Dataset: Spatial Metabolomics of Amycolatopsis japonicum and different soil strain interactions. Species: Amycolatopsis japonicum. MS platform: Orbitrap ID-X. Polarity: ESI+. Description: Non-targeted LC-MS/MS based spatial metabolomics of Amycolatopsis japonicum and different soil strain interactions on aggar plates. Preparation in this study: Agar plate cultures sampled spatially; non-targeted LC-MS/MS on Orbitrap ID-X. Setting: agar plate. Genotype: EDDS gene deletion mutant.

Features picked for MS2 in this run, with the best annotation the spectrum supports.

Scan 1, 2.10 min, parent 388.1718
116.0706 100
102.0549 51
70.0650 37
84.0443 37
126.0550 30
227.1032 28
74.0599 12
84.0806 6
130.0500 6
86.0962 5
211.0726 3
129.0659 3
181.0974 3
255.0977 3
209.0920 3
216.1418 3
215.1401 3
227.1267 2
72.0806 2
Likely formula C16H25N3O8 ([M+H]+, ion C16H26N3O8+). Estimated probability 0.99.
Fragment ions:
  227.1032 C10H15N2O4+
  130.0500 C5H8NO3+
  126.0550 C6H8NO2+
  116.0706 C5H10NO2+
  102.0549 C4H8NO2+
  86.0962 C5H12N+
  84.0806 C5H10N+
  84.0443 C4H6NO+
  74.0599 C3H8NO+
  70.0650 C4H8N+

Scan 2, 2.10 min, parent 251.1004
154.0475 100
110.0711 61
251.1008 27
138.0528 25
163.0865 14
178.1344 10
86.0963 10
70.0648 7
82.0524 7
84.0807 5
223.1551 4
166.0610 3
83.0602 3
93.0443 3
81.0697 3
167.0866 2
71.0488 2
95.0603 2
Likely formula C10H16N2O4 ([M+Na]+, ion C10H16N2NaO4+). Estimated probability 0.97.
Fragment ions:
  251.1008 C10H16N2NaO4+ (precursor)
  163.0865 C9H11N2O+
  154.0475 C5H9NNaO3+
  138.0528 C5H9NNaO2+
  86.0963 C5H12N+
  84.0807 C5H10N+
  70.0648 C4H8N+
Possible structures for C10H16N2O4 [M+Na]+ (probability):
  1-[(2S)-2-acetamidopropanoyl]pyrrolidine-2-carboxylic acid, CC(=O)NC(C)C(=O)N1CCCC1C(=O)O 0.11
  Hydroxyprolyl-Proline, O=C(O)C1CCCN1C(=O)C1CC(O)CN1 0.05
  none of these 0.84

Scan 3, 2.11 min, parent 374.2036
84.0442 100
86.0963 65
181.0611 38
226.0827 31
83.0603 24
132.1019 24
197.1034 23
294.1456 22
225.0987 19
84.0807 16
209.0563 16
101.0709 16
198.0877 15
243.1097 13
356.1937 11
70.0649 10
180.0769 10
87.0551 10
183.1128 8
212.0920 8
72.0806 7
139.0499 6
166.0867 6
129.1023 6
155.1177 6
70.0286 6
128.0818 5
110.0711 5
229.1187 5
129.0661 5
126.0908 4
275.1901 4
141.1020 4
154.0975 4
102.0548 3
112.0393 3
Likely formula C15H27N5O6 ([M+H]+, ion C15H28N5O6+). Estimated probability 0.96.
Fragment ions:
  356.1937 C15H26N5O5+
  294.1456 C14H20N3O4+
  243.1097 C11H17NO5+•
  229.1187 C10H17N2O4+
  226.0827 C9H12N3O4+
  225.0987 C9H13N4O3+
  212.0920 C10H14NO4+
  198.0877 C8H12N3O3+
  197.1034 C8H13N4O2+
  183.1128 C9H15N2O2+
  181.0611 C8H9N2O3+
  180.0769 C8H10N3O2+
  166.0867 C9H12NO2+
  155.1177 C8H15N2O+
  139.0499 C6H7N2O2+
  132.1019 C6H14NO2+
  129.1023 C6H13N2O+
  129.0661 C5H9N2O2+
  128.0818 C5H10N3O+
  126.0908 C7H12NO+
  110.0711 C5H8N3+
  101.0709 C4H9N2O+
  87.0551 C3H7N2O+
  86.0963 C5H12N+
  84.0807 C5H10N+
  84.0442 C4H6NO+
  83.0603 C4H7N2+
  72.0806 C4H10N+
  70.0649 C4H8N+
  70.0286 C3H4NO+

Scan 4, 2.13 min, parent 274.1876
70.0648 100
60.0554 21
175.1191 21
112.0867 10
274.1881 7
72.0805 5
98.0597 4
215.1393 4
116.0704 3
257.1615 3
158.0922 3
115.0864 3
Likely formula C11H23N5O3 ([M+H]+, ion C11H24N5O3+). Likely class: Carboxylic acids and derivatives. Estimated probability 1.00.
Fragment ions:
  274.1881 C11H24N5O3+ (precursor)
  175.1191 C6H15N4O2+
  112.0867 C5H10N3+
  72.0805 C4H10N+
  70.0648 C4H8N+
Possible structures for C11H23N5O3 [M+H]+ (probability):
  Arg-Val, CC(C)C(NC(=O)C(N)CCCNC(=N)N)C(=O)O 0.20
  none of these 0.80

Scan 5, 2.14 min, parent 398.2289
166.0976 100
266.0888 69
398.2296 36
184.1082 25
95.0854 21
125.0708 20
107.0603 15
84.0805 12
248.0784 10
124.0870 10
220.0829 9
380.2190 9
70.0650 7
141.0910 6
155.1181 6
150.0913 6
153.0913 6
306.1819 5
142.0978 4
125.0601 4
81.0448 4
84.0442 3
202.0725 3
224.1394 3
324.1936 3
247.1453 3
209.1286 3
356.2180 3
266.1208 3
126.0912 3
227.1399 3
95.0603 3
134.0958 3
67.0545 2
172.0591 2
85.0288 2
Likely formula C19H31N3O6 ([M+H]+, ion C19H32N3O6+). Estimated probability 0.94.
Fragment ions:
  398.2296 C19H32N3O6+ (precursor)
  380.2190 C19H30N3O5+
  306.1819 C16H24N3O3+
  266.0888 C12H14N2O5+•
  184.1082 C8H14N3O2+
  166.0976 C8H12N3O+
  155.1181 C8H15N2O+
  153.0913 C9H13O2+
  150.0913 C9H12NO+
  142.0978 C6H12N3O+
  141.0910 C8H13O2+
  125.0708 C6H9N2O+
  125.0601 C7H9O2+
  124.0870 C6H10N3+
  107.0603 C6H7N2+
  95.0854 C7H11+
  84.0805 C5H10N+
  70.0650 C4H8N+

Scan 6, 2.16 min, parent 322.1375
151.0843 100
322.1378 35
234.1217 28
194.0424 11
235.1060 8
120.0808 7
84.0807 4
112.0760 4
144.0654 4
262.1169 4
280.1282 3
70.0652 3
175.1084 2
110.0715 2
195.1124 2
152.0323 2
Likely formula C13H21N3O5 ([M+Na]+, ion C13H21N3NaO5+). Estimated probability 0.96.
Fragment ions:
  322.1378 C13H21N3NaO5+ (precursor)
  235.1060 C10H16N2NaO3+
  234.1217 C10H17N3NaO2+
  194.0424 C7H9NNaO4+
  151.0843 C6H12N2NaO+
  120.0808 C8H10N+
  84.0807 C5H10N+

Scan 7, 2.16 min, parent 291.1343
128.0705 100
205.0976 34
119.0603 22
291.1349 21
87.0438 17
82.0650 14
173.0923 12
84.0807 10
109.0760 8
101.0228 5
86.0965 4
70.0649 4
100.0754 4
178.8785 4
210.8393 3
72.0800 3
Ion formula C15H19N2O4+; adduct and structure open. Estimated probability 0.97.
Fragment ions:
  291.1349 C15H19N2O4+ (precursor)
  205.0976 C11H13N2O2+
  173.0923 C7H13N2O3+
  128.0705 C6H10NO2+
  119.0603 C7H7N2+
  109.0760 C6H9N2+
  101.0228 C4H5O3+
  87.0438 C4H7O2+
  86.0965 C5H12N+
  84.0807 C5H10N+
  82.0650 C5H8N+
  70.0649 C4H8N+

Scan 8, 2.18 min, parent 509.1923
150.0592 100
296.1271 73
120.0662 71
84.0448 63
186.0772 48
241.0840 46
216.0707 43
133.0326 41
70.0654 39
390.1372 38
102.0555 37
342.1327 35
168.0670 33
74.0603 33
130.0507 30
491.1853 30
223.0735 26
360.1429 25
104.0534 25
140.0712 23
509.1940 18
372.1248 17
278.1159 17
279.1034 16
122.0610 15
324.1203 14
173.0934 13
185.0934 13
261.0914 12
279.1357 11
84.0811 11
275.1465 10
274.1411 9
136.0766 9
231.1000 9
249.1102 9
Likely formula C19H32N4O10S ([M+H]+, ion C19H33N4O10S+). Estimated probability 0.93.
Fragment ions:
  509.1940 C19H33N4O10S+ (precursor)
  390.1372 C14H22N4O9+•
  372.1248 C18H20N4O3S+•
  360.1429 C11H26N3O8S+
  342.1327 C11H24N3O7S+
  324.1203 C16H20O7+•
  279.1357 C17H17N3O+•
  279.1034 C13H17N3O2S+•
  275.1465 C17H23OS+
  241.0840 C13H11N3O2+•
  223.0735 C13H9N3O+•
  216.0707 C5H14NO8+
  150.0592 C5H12NO2S+
  140.0712 C7H10NO2+
  136.0766 C8H10NO+
  133.0326 C5H9O2S+
  130.0507 C5H8NO3+
  120.0662 C4H10NO3+
  104.0534 C4H10NS+
  102.0555 C4H8NO2+
  84.0811 C5H10N+
  84.0448 C4H6NO+
  74.0603 C3H8NO+
  70.0654 C4H8N+

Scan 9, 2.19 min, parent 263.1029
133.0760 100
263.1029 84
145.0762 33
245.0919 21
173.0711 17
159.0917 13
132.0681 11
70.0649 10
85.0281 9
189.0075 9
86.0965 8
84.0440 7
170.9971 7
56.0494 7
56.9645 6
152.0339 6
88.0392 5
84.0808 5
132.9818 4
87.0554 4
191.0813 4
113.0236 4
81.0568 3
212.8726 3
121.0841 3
Ion formula C13H15N2O4+; adduct and structure open. Estimated probability 0.94.
Fragment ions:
  263.1029 C13H15N2O4+ (precursor)
  245.0919 C13H13N2O3+
  173.0711 C10H9N2O+
  159.0917 C10H11N2+
  152.0339 C7H6NO3+
  145.0762 C9H9N2+
  133.0760 C8H9N2+
  132.0681 C8H8N2+•
  88.0392 C3H6NO2+
  87.0554 C3H7N2O+
  85.0281 C4H5O2+
  84.0808 C5H10N+
  84.0440 C4H6NO+
  70.0649 C4H8N+
  56.0494 C3H6N+

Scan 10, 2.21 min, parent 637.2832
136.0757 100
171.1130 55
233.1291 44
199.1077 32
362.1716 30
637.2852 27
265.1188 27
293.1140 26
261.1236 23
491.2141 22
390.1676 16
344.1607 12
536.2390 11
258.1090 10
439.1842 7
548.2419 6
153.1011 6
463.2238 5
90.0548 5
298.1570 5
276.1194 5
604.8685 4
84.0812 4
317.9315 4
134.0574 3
Likely formula C28H40N6O11 ([M+H]+, ion C28H41N6O11+). Estimated probability 0.99.
Fragment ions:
  637.2852 C28H41N6O11+ (precursor)
  536.2390 C27H32N6O6+•
  491.2141 C23H31N4O8+
  390.1676 C21H26O7+•
  362.1716 C18H24N3O5+
  344.1607 C18H22N3O4+
  276.1194 C10H18N3O6+
  261.1236 C14H17N2O3+
  258.1090 C10H16N3O5+
  233.1291 C13H17N2O2+
  199.1077 C9H15N2O3+
  171.1130 C8H15N2O2+
  136.0757 C8H10NO+
  90.0548 C3H8NO2+
  84.0812 C5H10N+
Possible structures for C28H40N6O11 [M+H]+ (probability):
  CC(O)C(N)C(=O)N1CCCC1C(=O)NC(Cc1ccc(O)cc1)C(=O)NC(CCC(=O)O)C(=O)NC(CCC(N)=O)C(=O)O (in silico) 0.11
  none of these 0.89

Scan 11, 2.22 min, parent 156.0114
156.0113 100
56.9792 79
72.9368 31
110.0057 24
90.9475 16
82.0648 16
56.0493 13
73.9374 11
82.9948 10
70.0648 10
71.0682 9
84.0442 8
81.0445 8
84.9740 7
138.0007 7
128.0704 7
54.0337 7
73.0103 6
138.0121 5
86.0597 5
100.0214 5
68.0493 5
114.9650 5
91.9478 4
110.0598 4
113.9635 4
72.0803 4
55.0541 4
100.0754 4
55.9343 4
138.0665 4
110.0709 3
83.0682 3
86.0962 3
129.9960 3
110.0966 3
Ion formula C6H6NO2S+; adduct and structure open. Another ion of the same compound would help confirm this. Estimated probability 0.97.
Fragment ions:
  156.0113 C6H6NO2S+ (precursor)
  138.0007 C6H4NOS+
  113.9635 C3NO2S+
  110.0057 C5H4NS+
  100.0214 C4H6NS+
  84.9740 C3HOS+
  84.0442 C4H6NO+
  82.9948 C4H3S+
  73.0103 C3H5S+
  68.0493 C4H6N+
  56.9792 C2HS+
  56.0493 C3H6N+
  54.0337 C3H4N+

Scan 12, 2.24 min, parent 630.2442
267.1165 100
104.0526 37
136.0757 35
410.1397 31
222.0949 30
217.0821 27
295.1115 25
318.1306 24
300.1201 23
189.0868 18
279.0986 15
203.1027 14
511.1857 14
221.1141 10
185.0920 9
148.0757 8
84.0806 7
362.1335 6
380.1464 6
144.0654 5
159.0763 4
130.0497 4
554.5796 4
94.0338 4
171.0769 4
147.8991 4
Likely formula C26H39N5O11S ([M+H]+, ion C26H40N5O11S+). Likely class: Polypeptides. Estimated probability 0.99.
Fragment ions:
  511.1857 C22H31N4O8S+
  410.1397 C14H24N3O11+
  318.1306 C21H20NS+
  300.1201 C14H20O7+•
  222.0949 C12H16NOS+
  221.1141 C8H17N2O5+
  217.0821 C8H13N2O5+
  203.1027 C8H15N2O4+
  189.0868 C7H13N2O4+
  185.0920 C8H13N2O3+
  159.0763 C6H11N2O3+
  148.0757 C9H10NO+
  144.0654 C6H10NO3+
  136.0757 C8H10NO+
  130.0497 C5H8NO3+
  104.0526 C4H10NS+
  84.0806 C5H10N+
Possible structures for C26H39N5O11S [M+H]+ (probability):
  CSCCC(N)C(=O)NC(Cc1ccc(O)cc1)C(=O)NC(CC(=O)O)C(=O)NC(C(=O)NC(C(=O)O)C(C)O)C(C)O (in silico) 0.12
  none of these 0.88

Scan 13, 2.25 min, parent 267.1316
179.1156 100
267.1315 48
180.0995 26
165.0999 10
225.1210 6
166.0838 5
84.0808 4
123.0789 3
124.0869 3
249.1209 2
Likely formula C11H20N2O4 ([M+Na]+, ion C11H20N2NaO4+). Likely class: Carboxylic acids and derivatives. Estimated probability 0.99.
Fragment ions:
  267.1315 C11H20N2NaO4+ (precursor)
  225.1210 C9H18N2NaO3+
  180.0995 C8H15NNaO2+
  179.1156 C8H16N2NaO+
  166.0838 C7H13NNaO2+
  165.0999 C7H14N2NaO+
  84.0808 C5H10N+
Possible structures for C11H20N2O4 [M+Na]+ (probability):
  CC(=O)NCCCCCC(NC(C)=O)C(=O)O (in silico) 0.08
  CC(=O)NC(CCCCN(C)C(C)=O)C(=O)O (in silico) 0.07
  none of these 0.85

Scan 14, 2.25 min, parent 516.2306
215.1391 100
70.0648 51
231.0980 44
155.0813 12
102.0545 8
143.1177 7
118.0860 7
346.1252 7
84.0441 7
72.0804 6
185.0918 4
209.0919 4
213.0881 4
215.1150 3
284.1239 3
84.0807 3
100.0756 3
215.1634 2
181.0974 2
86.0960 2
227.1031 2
Likely formula C21H33N5O10 ([M+H]+, ion C21H34N5O10+). Estimated probability 0.99.
Fragment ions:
  346.1252 C13H20N3O8+
  231.0980 C9H15N2O5+
  215.1391 C10H19N2O3+
  209.0919 C10H13N2O3+
  185.0918 C8H13N2O3+
  155.0813 C7H11N2O2+
  143.1177 C7H15N2O+
  118.0860 C5H12NO2+
  102.0545 C4H8NO2+
  84.0441 C4H6NO+
  72.0804 C4H10N+
  70.0648 C4H8N+

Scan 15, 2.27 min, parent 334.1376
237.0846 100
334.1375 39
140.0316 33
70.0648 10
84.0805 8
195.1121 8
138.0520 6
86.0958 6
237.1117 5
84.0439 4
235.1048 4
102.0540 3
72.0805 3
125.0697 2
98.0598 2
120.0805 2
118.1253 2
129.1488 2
Likely formula C14H21N3O5 ([M+Na]+, ion C14H21N3NaO5+). Likely class: Polypeptides. Estimated probability 0.98.
Fragment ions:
  334.1375 C14H21N3NaO5+ (precursor)
  237.1117 C13H17O4+
  237.0846 C9H14N2NaO4+
  195.1121 C10H15N2O2+
  140.0316 C4H7NNaO3+
  138.0520 C5H9NNaO2+
  86.0958 C5H12N+
  84.0805 C5H10N+
  70.0648 C4H8N+
Possible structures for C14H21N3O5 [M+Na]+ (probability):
  CC(=O)NCC(=O)N1CCCC1C(=O)N1CCCC1C(=O)O (in silico) 0.15
  CC(NC=O)C(=O)N1CCCC1C(=O)N1CCCC1C(=O)O (in silico) 0.04
  none of these 0.81

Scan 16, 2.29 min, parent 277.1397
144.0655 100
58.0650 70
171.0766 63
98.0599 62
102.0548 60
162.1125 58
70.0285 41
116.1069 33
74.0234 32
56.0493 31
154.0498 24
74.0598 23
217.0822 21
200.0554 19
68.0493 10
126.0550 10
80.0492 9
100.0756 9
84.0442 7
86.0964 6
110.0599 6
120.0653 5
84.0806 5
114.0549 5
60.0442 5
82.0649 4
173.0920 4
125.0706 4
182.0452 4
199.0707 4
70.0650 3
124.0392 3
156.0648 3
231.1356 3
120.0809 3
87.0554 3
Likely formula C11H20N2O6 ([M+H]+, ion C11H21N2O6+). Likely class: Peptidomimetics. Estimated probability 0.98.
Fragment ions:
  217.0822 C8H13N2O5+
  200.0554 C8H10NO5+
  171.0766 C7H11N2O3+
  162.1125 C7H16NO3+
  144.0655 C6H10NO3+
  126.0550 C6H8NO2+
  120.0653 C4H10NO3+
  116.1069 C6H14NO+
  114.0549 C5H8NO2+
  110.0599 C6H8NO+
  102.0548 C4H8NO2+
  100.0756 C5H10NO+
  98.0599 C5H8NO+
  86.0964 C5H12N+
  84.0806 C5H10N+
  84.0442 C4H6NO+
  82.0649 C5H8N+
  80.0492 C5H6N+
  74.0598 C3H8NO+
  74.0234 C2H4NO2+
  70.0285 C3H4NO+
  68.0493 C4H6N+
  60.0442 C2H6NO+
  58.0650 C3H8N+
  56.0493 C3H6N+

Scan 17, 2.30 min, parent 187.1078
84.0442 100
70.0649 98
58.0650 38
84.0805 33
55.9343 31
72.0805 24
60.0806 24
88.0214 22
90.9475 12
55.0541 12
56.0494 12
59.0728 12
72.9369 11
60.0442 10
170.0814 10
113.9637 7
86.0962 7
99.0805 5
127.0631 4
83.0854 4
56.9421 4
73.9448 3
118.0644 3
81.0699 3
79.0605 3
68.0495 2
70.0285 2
Ion formula C8H15N2O3+; adduct and structure open. Possibly formed in the source. Estimated probability 0.98.
Fragment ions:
  170.0814 C8H12NO3+
  99.0805 C6H11O+
  86.0962 C5H12N+
  84.0805 C5H10N+
  84.0442 C4H6NO+
  72.0805 C4H10N+
  70.0649 C4H8N+
  60.0806 C3H10N+
  60.0442 C2H6NO+
  58.0650 C3H8N+
  56.0494 C3H6N+
  55.0541 C4H7+

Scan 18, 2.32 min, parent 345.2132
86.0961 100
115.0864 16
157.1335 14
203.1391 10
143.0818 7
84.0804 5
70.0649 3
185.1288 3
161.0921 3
Likely formula C15H28N4O5 ([M+H]+, ion C15H29N4O5+). Likely class: Polypeptides. Estimated probability 0.99.
Fragment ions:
  203.1391 C9H19N2O3+
  157.1335 C8H17N2O+
  143.0818 C6H11N2O2+
  115.0864 C5H11N2O+
  86.0961 C5H12N+
  84.0804 C5H10N+
Possible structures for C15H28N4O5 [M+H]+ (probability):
  CC(C)CC(NC(=O)C(C)NC(=O)C(C)N)C(=O)NC(C)C(=O)O (in silico) 0.13
  CCC(C)C(NC(=O)C(C)NC(=O)C(C)N)C(=O)NC(C)C(=O)O (in silico) 0.07
  none of these 0.80
